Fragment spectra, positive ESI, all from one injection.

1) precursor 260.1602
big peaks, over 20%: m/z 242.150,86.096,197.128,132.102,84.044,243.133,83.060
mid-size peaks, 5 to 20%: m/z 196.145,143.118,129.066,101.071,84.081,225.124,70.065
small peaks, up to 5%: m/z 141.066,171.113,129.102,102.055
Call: C11H22N3O4+; most likely C11H21N3O4 as [M+H]+. No structure assigned. Likely class: Carboxylic acids and derivatives. Estimated probability 0.99. Observed at 33 s.
Possible structures for C11H21N3O4 [M+H]+ (probability): Gln-Ile, CCC(C)C(NC(=O)C(N)CCC(N)=O)C(=O)O: 10% | Gln-Leu, CC(C)CC(NC(=O)C(N)CCC(N)=O)C(=O)O: 6% | other: 84%
Peak formulas, by exact mass: 243.133 C11H19N2O4+ (loss of NH3) | 242.150 C11H20N3O3+ (loss of H2O) | 225.124 C11H17N2O3+ (loss of H2O + NH3) | 197.128 C10H17N2O2+ (loss of CH5NO2) | 196.145 C10H18N3O+ (loss of CH2O2 + H2O) | 171.113 C8H15N2O2+ (loss of C3H7NO2) | 143.118 C7H15N2O+ | 141.066 C6H9N2O2+ | 132.102 C6H14NO2+ | 129.066 C5H9N2O2+ | 101.071 C4H9N2O+ | 86.096 C5H12N+ | 84.081 C5H10N+ | 84.044 C4H6NO+ | 83.060 C4H7N2+ | 70.065 C4H8N+

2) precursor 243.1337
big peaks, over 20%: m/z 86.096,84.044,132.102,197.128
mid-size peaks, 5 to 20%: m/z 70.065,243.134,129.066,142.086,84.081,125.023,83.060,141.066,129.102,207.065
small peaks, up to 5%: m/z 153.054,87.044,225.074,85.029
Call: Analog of Pyroglutamylvaline (CC(C)C(NC(=O)C1CCC(=O)N1)C(=O)O); mass difference +14.0157, +CH2. Formula C11H18N2O4, [M+H]+. The formula is firmer than the structure. Co-elutes with scan 1, which gives this ion as a fragment: possibly formed in the source. Observed at 35 s.
Peak formulas, by exact mass: 243.134 precursor | 197.128 C10H17N2O2+ (loss of CH2O2) | 132.102 C6H14NO2+ | 129.066 C5H9N2O2+ | 86.096 C5H12N+ | 84.081 C5H10N+ | 84.044 C4H6NO+ | 70.065 C4H8N+

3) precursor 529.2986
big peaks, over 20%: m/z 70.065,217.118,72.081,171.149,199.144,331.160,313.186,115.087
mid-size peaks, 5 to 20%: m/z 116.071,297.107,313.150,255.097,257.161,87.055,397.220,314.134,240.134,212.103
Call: C23H41N6O8+; most likely C23H40N6O8 as [M+H]+. No structure assigned. Estimated probability 0.95. Observed at 38 s.
Possible structures for C23H40N6O8 [M+H]+ (probability): CC(C)C(N)C(=O)NC(C(=O)NC(CC(N)=O)C(=O)N1CCCC1C(=O)NC(C(=O)O)C(C)O)C(C)C (in silico): 17% | other: 83%
Peak formulas, by exact mass: 397.220 C17H29N6O5+ | 331.160 C13H23N4O6+ | 314.134 C13H20N3O6+ | 313.150 C13H21N4O5+ | 297.107 C13H17N2O6+ | 257.161 C11H21N4O3+ | 255.097 C11H15N2O5+ | 240.134 C11H18N3O3+ | 217.118 C9H17N2O4+ | 212.103 C9H14N3O3+ | 199.144 C10H19N2O2+ | 171.149 C9H19N2O+ | 116.071 C5H10NO2+ | 115.087 C5H11N2O+ | 87.055 C3H7N2O+ | 72.081 C4H10N+ | 70.065 C4H8N+

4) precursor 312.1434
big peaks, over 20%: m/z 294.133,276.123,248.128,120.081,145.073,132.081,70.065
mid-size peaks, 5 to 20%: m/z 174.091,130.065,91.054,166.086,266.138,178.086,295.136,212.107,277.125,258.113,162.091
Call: C15H22NO6+; most likely C15H21NO6 as [M+H]+. No structure assigned. Estimated probability 0.99. Observed at 41 s.
Possible structures for C15H21NO6 [M+H]+ (probability): CC1OC(O)(CNC(Cc2ccccc2)C(=O)O)C(O)C1O (in silico): 13% | other: 87%
Peak formulas, by exact mass: 294.133 C15H20NO5+ (loss of H2O) | 276.123 C15H18NO4+ (loss of 2 H2O) | 266.138 C14H20NO4+ (loss of CH2O2) | 258.113 C15H16NO3+ (loss of 3 H2O) | 248.128 C14H18NO3+ (loss of CH2O2 + H2O) | 212.107 C14H14NO+ | 178.086 C10H12NO2+ | 174.091 C11H12NO+ | 166.086 C9H12NO2+ | 162.091 C10H12NO+ | 132.081 C9H10N+ | 130.065 C9H8N+ | 120.081 C8H10N+ | 91.054 C7H7+ | 70.065 C4H8N+

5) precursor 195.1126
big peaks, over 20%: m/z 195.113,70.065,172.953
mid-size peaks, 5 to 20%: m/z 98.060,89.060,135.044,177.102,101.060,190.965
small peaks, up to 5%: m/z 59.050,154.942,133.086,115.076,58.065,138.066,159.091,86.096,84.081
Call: Ion formula C10H15N2O2+; adduct and structure open. Possibly formed in the source. Estimated probability 0.99. Observed at 43 s.
Peak formulas, by exact mass: 195.113 precursor | 177.102 C10H13N2O+ (loss of H2O) | 159.091 C10H11N2+ (loss of 2 H2O) | 135.044 C8H7O2+ (loss of C2H8N2) | 115.076 C6H11O2+ (loss of C4H4N2) | 101.060 C5H9O2+ (loss of C5H6N2) | 98.060 C5H8NO+ (loss of C5H7NO) | 86.096 C5H12N+ | 84.081 C5H10N+ | 70.065 C4H8N+ | 59.050 C3H7O+ | 58.065 C3H8N+

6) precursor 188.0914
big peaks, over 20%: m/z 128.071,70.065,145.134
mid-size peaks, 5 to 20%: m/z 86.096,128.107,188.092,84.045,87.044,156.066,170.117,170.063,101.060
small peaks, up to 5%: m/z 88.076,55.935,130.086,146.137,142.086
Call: C8H14NO4+; most likely C8H13NO4 as [M+H]+. No structure assigned. Likely class: Carboxylic acids and derivatives. Estimated probability 0.94. Observed at 44 s.
Peak formulas, by exact mass: 188.092 precursor | 156.066 C7H10NO3+ (loss of CH4O) | 128.071 C6H10NO2+ (loss of C2H4O2) | 101.060 C5H9O2+ (loss of C3H5NO2) | 88.076 C4H10NO+ | 87.044 C4H7O2+ | 86.096 C5H12N+ | 84.045 C4H6NO+ | 70.065 C4H8N+

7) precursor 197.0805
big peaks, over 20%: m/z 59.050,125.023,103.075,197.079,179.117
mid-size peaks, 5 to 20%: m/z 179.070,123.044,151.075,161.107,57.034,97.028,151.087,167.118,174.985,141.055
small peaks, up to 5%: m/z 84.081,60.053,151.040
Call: Ion formula probably C10H13O4+. Estimated probability 0.82. Observed at 61 s.
Peak formulas, by exact mass: 197.079 precursor | 179.070 C10H11O3+ (loss of H2O) | 151.075 C9H11O2+ (loss of CH2O2) | 141.055 C7H9O3+ (loss of C3H4O) | 125.023 C6H5O3+ (loss of C4H8O) | 123.044 C7H7O2+ (loss of C3H6O2) | 97.028 C5H5O2+ | 59.050 C3H7O+ | 57.034 C3H5O+

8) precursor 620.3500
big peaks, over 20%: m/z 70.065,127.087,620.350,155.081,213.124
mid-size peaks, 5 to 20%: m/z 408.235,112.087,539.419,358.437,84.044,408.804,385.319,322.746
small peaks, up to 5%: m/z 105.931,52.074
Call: C28H46N9O7+; most likely C28H45N9O7 as [M+H]+. No structure assigned. Estimated probability 0.98. Observed at 68 s.
Possible structures for C28H45N9O7 [M+H]+ (probability): NCC(=O)N1CCCC1C(=O)NC(CCCN=C(N)N)C(=O)N1CCCC1C(=O)N1CCCC1C(=O)N1CCCC1C(=O)O: 36% | other: 64%
Peak formulas, by exact mass: 620.350 precursor | 408.235 C18H30N7O4+ | 213.124 C10H17N2O3+ | 155.081 C7H11N2O2+ | 127.087 C6H11N2O+ | 112.087 C5H10N3+ | 84.044 C4H6NO+ | 70.065 C4H8N+

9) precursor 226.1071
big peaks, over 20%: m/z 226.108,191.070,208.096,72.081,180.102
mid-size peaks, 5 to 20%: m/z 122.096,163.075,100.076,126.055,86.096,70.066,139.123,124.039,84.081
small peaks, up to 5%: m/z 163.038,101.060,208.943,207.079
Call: C11H16NO4+; most likely C11H15NO4 as [M+H]+. No structure assigned. Estimated probability 0.82. Observed at 78 s.
Peak formulas, by exact mass: 226.108 precursor | 208.096 C11H14NO3+ (loss of H2O) | 191.070 C11H11O3+ (loss of H2O + NH3) | 180.102 C10H14NO2+ (loss of CH2O2) | 163.075 C10H11O2+ (loss of CH5NO2) | 163.038 C9H7O3+ (loss of C2H9NO) | 126.055 C6H8NO2+ | 124.039 C6H6NO2+ | 122.096 C8H12N+ | 101.060 C5H9O2+ | 100.076 C5H10NO+ | 86.096 C5H12N+ | 84.081 C5H10N+ | 72.081 C4H10N+ | 70.066 C4H8N+

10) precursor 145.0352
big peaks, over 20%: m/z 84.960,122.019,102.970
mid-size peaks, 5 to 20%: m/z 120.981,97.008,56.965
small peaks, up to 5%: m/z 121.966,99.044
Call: Not annotated. Observed at 82 s.

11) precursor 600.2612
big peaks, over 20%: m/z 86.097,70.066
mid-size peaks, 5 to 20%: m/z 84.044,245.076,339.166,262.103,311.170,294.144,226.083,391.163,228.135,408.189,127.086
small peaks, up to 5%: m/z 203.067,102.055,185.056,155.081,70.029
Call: C24H38N7O11+; most likely C24H37N7O11 as [M+H]+. No structure assigned. Estimated probability 0.94. Observed at 82 s.
Peak formulas, by exact mass: 294.144 C14H20N3O4+ | 262.103 C9H16N3O6+ | 245.076 C9H13N2O6+ | 228.135 C10H18N3O3+ | 127.086 C6H11N2O+ | 86.097 C5H12N+ | 84.044 C4H6NO+ | 70.066 C4H8N+

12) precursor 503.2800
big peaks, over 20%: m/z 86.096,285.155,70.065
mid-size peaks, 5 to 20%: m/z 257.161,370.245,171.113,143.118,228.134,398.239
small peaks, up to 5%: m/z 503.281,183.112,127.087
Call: C21H39N6O8+; most likely C21H38N6O8 as [M+H]+. No structure assigned. Likely class: Polypeptides. Estimated probability 0.96. Observed at 95 s.
Peak formulas, by exact mass: 503.281 precursor | 398.239 C18H32N5O5+ | 257.161 C11H21N4O3+ | 228.134 C10H18N3O3+ | 183.112 C9H15N2O2+ | 171.113 C8H15N2O2+ | 143.118 C7H15N2O+ | 127.087 C6H11N2O+ | 86.096 C5H12N+ | 70.065 C4H8N+

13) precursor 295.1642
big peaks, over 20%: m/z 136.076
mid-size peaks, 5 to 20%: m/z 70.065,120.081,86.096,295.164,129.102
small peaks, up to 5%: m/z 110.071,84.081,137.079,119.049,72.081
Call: Formula C15H22N2O4, ion [M+H]+. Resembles H-Tyr-Leu-OH (CC(C)CC(NC(=O)C(N)Cc1ccc(O)cc1)C(=O)O) but not peak for peak; possibly an isomer. Compound class: Organic acids and derivatives / Carboxylic acids and derivatives. Observed at 98 s.
Peak formulas, by exact mass: 295.164 precursor | 136.076 C8H10NO+ | 129.102 C6H13N2O+ | 120.081 C8H10N+ | 119.049 C8H7O+ | 86.096 C5H12N+ | 84.081 C5H10N+ | 72.081 C4H10N+ | 70.065 C4H8N+

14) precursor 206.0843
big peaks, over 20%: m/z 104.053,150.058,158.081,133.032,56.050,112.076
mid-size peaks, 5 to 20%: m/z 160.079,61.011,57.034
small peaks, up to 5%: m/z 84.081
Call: [M+H]+ of C8H15NO3S; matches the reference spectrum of CCC(=O)NC(CCSC)C(=O)O. Observed at 101 s.
Peak formulas, by exact mass: 160.079 C7H14NOS+ (loss of CH2O2) | 158.081 C7H12NO3+ (loss of CH4S) | 150.058 C5H12NO2S+ (piece *NC(CCSC)C(=O)O) | 133.032 C5H9O2S+ (piece *C(CCSC)C(=O)O) | 112.076 C6H10NO+ (loss of C2H6O2S) | 104.053 C4H10NS+ | 61.011 C2H5S+ | 57.034 C3H5O+ | 56.050 C3H6N+

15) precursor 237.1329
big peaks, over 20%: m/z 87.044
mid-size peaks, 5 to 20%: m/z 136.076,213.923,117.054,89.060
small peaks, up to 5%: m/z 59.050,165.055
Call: C10H21O6+; most likely C10H20O6 as [M+H]+. No structure assigned. Estimated probability 0.97. Observed at 101 s.
Possible structures for C10H20O6 [M+H]+ (probability): 2-[2-[2-(2-hydroxyethoxy)ethoxy]ethoxy]ethyl acetate, CC(=O)OCCOCCOCCOCCO (in silico): 20% | other: 80%
Peak formulas, by exact mass: 117.054 C5H9O3+ | 89.060 C4H9O2+ | 87.044 C4H7O2+ | 59.050 C3H7O+

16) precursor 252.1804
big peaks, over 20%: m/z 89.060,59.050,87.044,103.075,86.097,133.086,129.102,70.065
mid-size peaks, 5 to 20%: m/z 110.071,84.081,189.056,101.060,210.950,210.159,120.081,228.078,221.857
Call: Ion formula C11H26NO5+; adduct and structure open. Estimated probability 0.94. Observed at 115 s.
Peak formulas, by exact mass: 133.086 C6H13O3+ | 103.075 C5H11O2+ | 101.060 C5H9O2+ | 89.060 C4H9O2+ | 87.044 C4H7O2+ | 59.050 C3H7O+

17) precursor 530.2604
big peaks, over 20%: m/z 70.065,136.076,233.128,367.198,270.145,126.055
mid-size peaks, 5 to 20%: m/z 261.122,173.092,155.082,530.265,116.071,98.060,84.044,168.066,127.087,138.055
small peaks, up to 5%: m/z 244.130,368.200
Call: C26H36N5O7+; most likely C26H35N5O7 as [M+H]+. No structure assigned. Likely class: Polypeptides. Estimated probability 0.98. Observed at 116 s.
Possible structures for C26H35N5O7 [M+H]+ (probability): NC(Cc1ccc(O)cc1)C(=O)N1CCCC1C(=O)N1CCCC1C(=O)NCC(=O)N1CCCC1C(=O)O (in silico): 19% | other: 81%
Peak formulas, by exact mass: 530.265 precursor | 367.198 C17H27N4O5+ | 270.145 C12H20N3O4+ | 233.128 C13H17N2O2+ | 173.092 C7H13N2O3+ | 168.066 C8H10NO3+ | 155.082 C7H11N2O2+ | 138.055 C7H8NO2+ | 136.076 C8H10NO+ | 127.087 C6H11N2O+ | 126.055 C6H8NO2+ | 116.071 C5H10NO2+ | 98.060 C5H8NO+ | 84.044 C4H6NO+ | 70.065 C4H8N+

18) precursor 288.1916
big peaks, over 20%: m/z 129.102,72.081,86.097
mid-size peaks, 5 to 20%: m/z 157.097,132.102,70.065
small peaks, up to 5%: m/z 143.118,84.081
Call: C13H26N3O4+; most likely C13H25N3O4 as [M+H]+. No structure assigned. Likely class: Carboxylic acids and derivatives. Estimated probability 1.00. Observed at 117 s.
Possible structures for C13H25N3O4 [M+H]+ (probability): Gly-Val-Leu, CC(C)CC(NC(=O)C(NC(=O)CN)C(C)C)C(=O)O: 32% | Gly-Val-Ile, CCC(C)C(NC(=O)C(NC(=O)CN)C(C)C)C(=O)O: 7% | other: 61%
Peak formulas, by exact mass: 157.097 C7H13N2O2+ | 143.118 C7H15N2O+ | 132.102 C6H14NO2+ | 129.102 C6H13N2O+ | 86.097 C5H12N+ | 84.081 C5H10N+ | 72.081 C4H10N+ | 70.065 C4H8N+

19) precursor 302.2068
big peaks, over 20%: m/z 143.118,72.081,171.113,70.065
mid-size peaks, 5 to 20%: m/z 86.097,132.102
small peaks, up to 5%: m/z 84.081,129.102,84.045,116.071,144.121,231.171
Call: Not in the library, but it fragments like H-Leu-Ile-OH (CCC(C)C(NC(=O)C(N)CC(C)C)C(=O)O) offset by +57.0215 = +C2H3NO. Formula C14H27N3O4, [M+H]+. The scaffold is a hypothesis. Observed at 118 s.
Peak formulas, by exact mass: 143.118 C7H15N2O+ | 132.102 C6H14NO2+ | 129.102 C6H13N2O+ | 116.071 C5H10NO2+ | 86.097 C5H12N+ | 84.081 C5H10N+ | 72.081 C4H10N+ | 70.065 C4H8N+

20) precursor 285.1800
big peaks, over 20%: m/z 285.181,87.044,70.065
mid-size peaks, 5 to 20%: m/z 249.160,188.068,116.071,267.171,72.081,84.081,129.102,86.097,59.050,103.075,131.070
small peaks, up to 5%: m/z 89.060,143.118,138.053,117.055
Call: Ion formula probably C14H25N2O4+. Estimated probability 0.66. Observed at 120 s.
Peak formulas, by exact mass: 285.181 precursor | 267.171 C14H23N2O3+ (loss of H2O) | 249.160 C14H21N2O2+ (loss of 2 H2O) | 143.118 C7H15N2O+ | 131.070 C6H11O3+ | 129.102 C6H13N2O+ | 117.055 C5H9O3+ | 116.071 C5H10NO2+ | 103.075 C5H11O2+ | 87.044 C4H7O2+ | 86.097 C5H12N+ | 84.081 C5H10N+ | 72.081 C4H10N+ | 70.065 C4H8N+ | 59.050 C3H7O+

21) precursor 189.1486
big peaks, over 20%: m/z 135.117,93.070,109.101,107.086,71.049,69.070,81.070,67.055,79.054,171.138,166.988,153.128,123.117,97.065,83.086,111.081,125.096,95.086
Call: C10H21O3+; most likely C10H20O3 as [M+H]+. No structure assigned. Estimated probability 0.93. Observed at 124 s.
Possible structures for C10H20O3 [M+H]+ (probability): 10-Hydroxydecanoic acid, O=C(O)CCCCCCCCCO: 6% | 2,6-Dimethyl-7-octene-2,3,6-triol, C=CC(C)(O)CCC(O)C(C)(C)O: 4% | other: 90%
Peak formulas, by exact mass: 171.138 C10H19O2+ (loss of H2O) | 153.128 C10H17O+ (loss of 2 H2O) | 135.117 C10H15+ (loss of 3 H2O) | 125.096 C8H13O+ (loss of C2H8O2) | 123.117 C9H15+ (loss of CH6O3) | 111.081 C7H11O+ (loss of C3H10O2) | 109.101 C8H13+ (loss of C2H8O3) | 107.086 C8H11+ (loss of C2H10O3) | 97.065 C6H9O+ (loss of C4H12O2) | 95.086 C7H11+ (loss of C3H10O3) | 93.070 C7H9+ (loss of C3H12O3) | 83.086 C6H11+ | 81.070 C6H9+ | 79.054 C6H7+ | 71.049 C4H7O+ | 69.070 C5H9+ | 67.055 C5H7+

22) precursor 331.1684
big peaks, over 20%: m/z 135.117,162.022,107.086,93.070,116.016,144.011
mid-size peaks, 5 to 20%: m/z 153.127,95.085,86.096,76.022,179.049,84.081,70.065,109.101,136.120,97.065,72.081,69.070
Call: Ion formula C15H27N2O4S+; adduct and structure open. Likely class: Carboxylic acids and derivatives. Estimated probability 0.95. Observed at 134 s.
Peak formulas, by exact mass: 162.022 C5H8NO3S+ | 153.127 C10H17O+ | 144.011 C5H6NO2S+ | 135.117 C10H15+ | 116.016 C4H6NOS+ | 109.101 C8H13+ | 107.086 C8H11+ | 97.065 C6H9O+ | 95.085 C7H11+ | 93.070 C7H9+ | 86.096 C5H12N+ | 84.081 C5H10N+ | 76.022 C2H6NS+ | 72.081 C4H10N+ | 70.065 C4H8N+ | 69.070 C5H9+

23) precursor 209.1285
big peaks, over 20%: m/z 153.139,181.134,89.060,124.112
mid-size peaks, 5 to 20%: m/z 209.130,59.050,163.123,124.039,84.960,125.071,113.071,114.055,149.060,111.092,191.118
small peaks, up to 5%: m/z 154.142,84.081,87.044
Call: Ion formula C11H17N2O2+; adduct and structure open. Estimated probability 0.94. Observed at 140 s.
Peak formulas, by exact mass: 209.130 precursor | 191.118 C11H15N2O+ (loss of H2O) | 181.134 C10H17N2O+ (loss of CO) | 163.123 C10H15N2+ (loss of CH2O2) | 153.139 C9H17N2+ (loss of C2O2) | 149.060 C9H9O2+ (loss of C2H8N2) | 125.071 C6H9N2O+ (loss of C5H8O) | 124.112 C8H14N+ (loss of C3H3NO2) | 124.039 C6H6NO2+ (loss of C5H11N) | 114.055 C5H8NO2+ (loss of C6H9N) | 113.071 C5H9N2O+ (loss of C6H8O) | 111.092 C6H11N2+ (loss of C5H6O2) | 87.044 C4H7O2+ | 84.081 C5H10N+ | 59.050 C3H7O+

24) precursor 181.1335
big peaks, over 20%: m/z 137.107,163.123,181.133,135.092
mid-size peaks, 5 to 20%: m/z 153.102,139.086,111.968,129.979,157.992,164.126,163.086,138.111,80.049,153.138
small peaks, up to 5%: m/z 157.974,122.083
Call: Ion formula C10H17N2O+; adduct and structure open. Estimated probability 1.00. Observed at 142 s.
Peak formulas, by exact mass: 181.133 precursor | 163.123 C10H15N2+ (loss of H2O) | 153.138 C9H17N2+ (loss of CO) | 153.102 C8H13N2O+ (loss of C2H4) | 139.086 C7H11N2O+ (loss of C3H6) | 137.107 C8H13N2+ (loss of C2H4O) | 135.092 C8H11N2+ (loss of C2H6O) | 80.049 C5H6N+

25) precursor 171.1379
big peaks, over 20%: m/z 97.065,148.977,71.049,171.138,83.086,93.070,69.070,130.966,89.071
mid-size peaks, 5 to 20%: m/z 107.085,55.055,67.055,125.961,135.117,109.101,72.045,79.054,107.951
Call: Ion formula C10H19O2+; adduct and structure open. Estimated probability 1.00. Observed at 149 s.
Peak formulas, by exact mass: 171.138 precursor | 135.117 C10H15+ (loss of 2 H2O) | 109.101 C8H13+ (loss of C2H6O2) | 107.085 C8H11+ (loss of C2H8O2) | 97.065 C6H9O+ (loss of C4H10O) | 93.070 C7H9+ (loss of C3H10O2) | 83.086 C6H11+ (loss of C4H8O2) | 79.054 C6H7+ (loss of C4H12O2) | 71.049 C4H7O+ | 69.070 C5H9+ | 67.055 C5H7+ | 55.055 C4H7+

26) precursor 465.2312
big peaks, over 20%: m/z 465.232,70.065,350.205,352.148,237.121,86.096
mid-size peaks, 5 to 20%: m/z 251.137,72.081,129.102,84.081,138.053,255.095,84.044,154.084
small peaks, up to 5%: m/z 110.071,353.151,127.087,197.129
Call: C20H34N4NaO7+; most likely C20H34N4O7 as [M+Na]+. No structure assigned. Estimated probability 0.98. Observed at 154 s.
Possible structures for C20H34N4O7 [M+Na]+ (probability): CCC(C)C(NC(=O)C1CCCN1C(=O)C(NC(=O)C(N)CC(=O)O)C(C)C)C(=O)O (in silico): 7% | CC(C)CC(NC(=O)C1CCCN1C(=O)C(NC(=O)C(N)CC(=O)O)C(C)C)C(=O)O (in silico): 5% | other: 88%
Peak formulas, by exact mass: 465.232 precursor | 352.148 C14H23N3NaO6+ | 350.205 C16H29N3NaO4+ | 255.095 C9H16N2NaO5+ | 251.137 C11H20N2NaO3+ | 237.121 C10H18N2NaO3+ | 197.129 C10H17N2O2+ | 154.084 C6H13NNaO2+ | 138.053 C5H9NNaO2+ | 129.102 C6H13N2O+ | 127.087 C6H11N2O+ | 110.071 C5H8N3+ | 86.096 C5H12N+ | 84.081 C5H10N+ | 84.044 C4H6NO+ | 72.081 C4H10N+ | 70.065 C4H8N+

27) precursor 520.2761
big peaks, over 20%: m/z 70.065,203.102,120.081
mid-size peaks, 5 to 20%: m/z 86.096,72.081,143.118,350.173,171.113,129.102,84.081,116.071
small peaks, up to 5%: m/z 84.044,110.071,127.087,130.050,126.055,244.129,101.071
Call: C25H38N5O7+; most likely C25H37N5O7 as [M+H]+. No structure assigned. Likely class: Polypeptides. Estimated probability 0.98. Observed at 159 s.
Possible structures for C25H37N5O7 [M+H]+ (probability): CC(N)C(=O)NC(C(=O)NC(Cc1ccccc1)C(=O)N1CCCC1C(=O)NC(CO)C(=O)O)C(C)C (in silico): 14% | other: 86%
Peak formulas, by exact mass: 350.173 C19H26O6+• | 203.102 C8H15N2O4+ | 171.113 C8H15N2O2+ | 143.118 C7H15N2O+ | 129.102 C6H13N2O+ | 120.081 C8H10N+ | 116.071 C5H10NO2+ | 86.096 C5H12N+ | 84.081 C5H10N+ | 84.044 C4H6NO+ | 72.081 C4H10N+ | 70.065 C4H8N+

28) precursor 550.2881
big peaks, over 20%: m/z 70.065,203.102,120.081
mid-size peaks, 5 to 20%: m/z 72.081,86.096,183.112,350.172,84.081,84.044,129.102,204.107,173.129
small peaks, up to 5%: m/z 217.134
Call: C26H40N5O8+; most likely C26H39N5O8 as [M+H]+. No structure assigned. Likely class: Polypeptides. Estimated probability 0.99. Observed at 160 s.
Possible structures for C26H39N5O8 [M+H]+ (probability): CC(C)C(N)C(=O)NC(C(=O)NC(Cc1ccccc1)C(=O)N1CCCC1C(=O)NC(CO)C(=O)O)C(C)O (in silico): 10% | other: 90%
Peak formulas, by exact mass: 350.172 C17H24N3O5+ | 203.102 C8H15N2O4+ | 183.112 C9H15N2O2+ | 173.129 C8H17N2O2+ | 129.102 C6H13N2O+ | 120.081 C8H10N+ | 86.096 C5H12N+ | 84.081 C5H10N+ | 84.044 C4H6NO+ | 72.081 C4H10N+ | 70.065 C4H8N+

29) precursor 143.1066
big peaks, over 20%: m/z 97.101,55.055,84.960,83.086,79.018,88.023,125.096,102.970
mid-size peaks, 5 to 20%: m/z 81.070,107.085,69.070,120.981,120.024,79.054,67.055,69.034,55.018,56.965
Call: C8H15O2+; most likely C8H14O2 as [M+H]+. No structure assigned. Estimated probability 0.92. Observed at 163 s.
Possible structures for C8H14O2 [M+H]+ (probability): CCCC1CCCC(=O)O1: 22% | gamma-Octanolactone, CCCCC1CCC(=O)O1: 8% | 4,7-dimethyloxepan-2-one, CC1CCC(C)OC(=O)C1: 3% | other: 67%
Peak formulas, by exact mass: 125.096 C8H13O+ (loss of H2O) | 107.085 C8H11+ (loss of 2 H2O) | 97.101 C7H13+ (loss of CH2O2) | 83.086 C6H11+ (loss of C2H4O2) | 81.070 C6H9+ (loss of C2H6O2) | 79.054 C6H7+ (loss of C2H8O2) | 69.070 C5H9+ (loss of C3H6O2) | 69.034 C4H5O+ (loss of C4H10O) | 67.055 C5H7+ (loss of C3H8O2) | 55.055 C4H7+ (loss of C4H8O2) | 55.018 C3H3O+ (loss of C5H12O)

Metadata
Sample origin: Homo sapiens
Acquired on: Q Exactive
Preparation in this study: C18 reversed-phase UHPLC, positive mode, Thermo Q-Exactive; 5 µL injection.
Sample metadata: method: C18 reversed-phase, positive mode, Q Exactive; time: 19:00
Study: SEED - - part 1 Jan 2018
MassIVE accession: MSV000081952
